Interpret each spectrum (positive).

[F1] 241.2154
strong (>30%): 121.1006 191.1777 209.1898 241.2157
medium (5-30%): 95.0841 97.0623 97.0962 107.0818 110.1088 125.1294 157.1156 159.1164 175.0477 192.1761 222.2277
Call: C15H29O2+; most likely C15H28O2 as [M+H]+. No structure assigned. Estimated probability 0.96. tR 455 s.
Peaks: 95.0841 C7H11+ | 121.1006 C9H13+ | 191.1777 C14H23+ | 209.1898 C14H25O+ | 241.2157 precursor

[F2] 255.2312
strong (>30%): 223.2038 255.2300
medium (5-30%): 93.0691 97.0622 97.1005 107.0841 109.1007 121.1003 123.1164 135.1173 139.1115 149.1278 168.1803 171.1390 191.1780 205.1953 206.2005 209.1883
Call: Ion formula C16H31O2+; adduct and structure open. Estimated probability 1.00. tR 472 s.
Peaks: 93.0691 C7H9+ | 97.1005 C7H13+ | 107.0841 C8H11+ | 109.1007 C8H13+ | 121.1003 C9H13+ | 123.1164 C9H15+ | 135.1173 C10H15+ | 139.1115 C9H15O+ | 171.1390 C10H19O2+ | 191.1780 C14H23+ | 205.1953 C15H25+ | 209.1883 C14H25O+ | 223.2038 C15H27O+ | 255.2300 precursor

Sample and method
Source: Homo sapiens
Instrument: maXis
Preparation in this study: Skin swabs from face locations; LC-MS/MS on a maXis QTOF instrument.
Treatment: Colgate facial cleanser
Time: day 1, 4 hours after first use
Material: facial skin swab
Study: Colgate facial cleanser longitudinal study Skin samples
